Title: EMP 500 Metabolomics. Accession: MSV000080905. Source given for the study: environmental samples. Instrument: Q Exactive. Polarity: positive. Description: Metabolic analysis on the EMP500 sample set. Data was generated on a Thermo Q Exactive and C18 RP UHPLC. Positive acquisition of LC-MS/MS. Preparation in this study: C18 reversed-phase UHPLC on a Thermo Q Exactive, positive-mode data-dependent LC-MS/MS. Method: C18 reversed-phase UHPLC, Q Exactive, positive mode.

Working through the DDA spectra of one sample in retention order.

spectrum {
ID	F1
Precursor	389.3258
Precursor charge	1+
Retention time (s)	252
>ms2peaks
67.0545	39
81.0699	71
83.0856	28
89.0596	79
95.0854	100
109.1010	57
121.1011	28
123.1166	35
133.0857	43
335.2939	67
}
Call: Ion C22H45O5+, likely [M+H]+ of C22H44O5; structure open. (p = 0.97).
Peak assignments: 67.0545 = C5H7+; 81.0699 = C6H9+; 83.0856 = C6H11+; 95.0854 = C7H11+; 109.1010 = C8H13+; 121.1011 = C9H13+; 123.1166 = C9H15+; 335.2939 = C22H39O2+ (loss of 3 H2O)

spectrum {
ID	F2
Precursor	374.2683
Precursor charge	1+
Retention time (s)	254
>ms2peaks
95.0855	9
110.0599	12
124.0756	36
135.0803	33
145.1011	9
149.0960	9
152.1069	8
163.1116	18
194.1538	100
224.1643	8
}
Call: Ion C23H36NO3+, likely [M+H]+ of C23H35NO3; structure open. (p = 0.84).
Peak assignments: 95.0855 = C7H11+; 110.0599 = C6H8NO+; 124.0756 = C7H10NO+; 135.0803 = C9H11O+; 145.1011 = C11H13+; 149.0960 = C10H13O+; 152.1069 = C9H14NO+; 163.1116 = C11H15O+; 194.1538 = C12H20NO+; 224.1643 = C13H22NO2+

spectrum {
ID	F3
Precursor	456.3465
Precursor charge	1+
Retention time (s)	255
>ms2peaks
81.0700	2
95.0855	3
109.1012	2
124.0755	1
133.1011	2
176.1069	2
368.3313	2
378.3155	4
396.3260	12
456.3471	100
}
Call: Ion C29H46NO3+, likely [M+H]+ of C29H45NO3; structure open. (p = 0.84).
Peak assignments: 81.0700 = C6H9+; 95.0855 = C7H11+; 109.1012 = C8H13+; 124.0755 = C7H10NO+; 133.1011 = C10H13+; 176.1069 = C11H14NO+; 368.3313 = C26H42N+ (loss of C3H4O3); 378.3155 = C27H40N+ (loss of C2H6O3); 396.3260 = C27H42NO+ (loss of C2H4O2); 456.3471 = C29H46NO3+ precursor

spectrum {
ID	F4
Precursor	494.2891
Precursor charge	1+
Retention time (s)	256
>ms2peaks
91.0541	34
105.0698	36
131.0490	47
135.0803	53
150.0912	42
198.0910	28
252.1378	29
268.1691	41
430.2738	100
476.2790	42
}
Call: The ion is C30H40NO5+. (p = 1.00).
Peak assignments: 91.0541 = C7H7+; 105.0698 = C8H9+; 131.0490 = C9H7O+; 135.0803 = C9H11O+; 150.0912 = C9H12NO+; 198.0910 = C13H12NO+; 252.1378 = C17H18NO+; 268.1691 = C18H22NO+; 430.2738 = C29H36NO2+ (loss of CH2O2 + H2O); 476.2790 = C30H38NO4+ (loss of H2O)

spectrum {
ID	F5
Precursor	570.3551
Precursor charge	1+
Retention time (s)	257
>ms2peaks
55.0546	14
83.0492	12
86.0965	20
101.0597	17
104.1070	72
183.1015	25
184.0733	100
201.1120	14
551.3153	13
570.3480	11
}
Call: Lipid: LPC 22:5 (C30H52NO7P, [M+H]+). Double-bond position and branching are not determined.
Peak assignments: 55.0546 = C4H7+; 83.0492 = C5H7O+; 86.0965 = C5H12N+; 101.0597 = C5H9O2+; 104.1070 = C5H14NO+; 183.1015 = C10H15O3+; 184.0733 = C5H15NO4P+; 201.1120 = C10H17O4+

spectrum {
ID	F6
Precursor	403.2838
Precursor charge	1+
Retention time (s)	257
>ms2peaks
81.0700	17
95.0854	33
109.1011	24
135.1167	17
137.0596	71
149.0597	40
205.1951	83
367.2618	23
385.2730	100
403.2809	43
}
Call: The ion is C25H39O4+. (p = 1.00).
Peak assignments: 81.0700 = C6H9+; 95.0854 = C7H11+; 109.1011 = C8H13+; 135.1167 = C10H15+; 137.0596 = C8H9O2+; 149.0597 = C9H9O2+; 205.1951 = C15H25+; 367.2618 = C25H35O2+ (loss of 2 H2O); 385.2730 = C25H37O3+ (loss of H2O); 403.2809 = C25H39O4+ precursor

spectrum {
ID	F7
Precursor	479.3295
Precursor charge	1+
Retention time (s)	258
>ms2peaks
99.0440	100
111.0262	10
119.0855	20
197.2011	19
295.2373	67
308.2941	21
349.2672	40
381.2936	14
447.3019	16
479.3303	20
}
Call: C27H47N2O3S+ fits the precursor and fragments; [M+H]+ of C27H46N2O3S. Structure not assigned.
Peak assignments: 99.0440 = C5H7O2+; 111.0262 = C6H7S+; 119.0855 = C9H11+; 197.2011 = C12H25N2+; 295.2373 = C17H31N2O2+; 308.2941 = C20H38NO+; 349.2672 = C21H37N2S+; 381.2936 = C22H41N2OS+ (loss of C5H6O2); 447.3019 = C26H43N2O2S+ (loss of CH4O); 479.3303 = C27H47N2O3S+ precursor

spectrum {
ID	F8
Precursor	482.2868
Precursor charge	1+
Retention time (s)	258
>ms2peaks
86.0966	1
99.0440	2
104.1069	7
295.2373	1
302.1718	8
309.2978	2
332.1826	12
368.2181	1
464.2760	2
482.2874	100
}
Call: The ion is C27H41NNaO5+. Another ion of the same compound would help confirm this. (p = 0.98).
Peak assignments: 86.0966 = C5H12N+; 99.0440 = C5H7O2+; 104.1069 = C5H14NO+; 302.1718 = C16H25NNaO3+; 332.1826 = C17H27NNaO4+; 368.2181 = C21H31NNaO3+; 464.2760 = C27H39NNaO4+ (loss of H2O); 482.2874 = C27H41NNaO5+ precursor
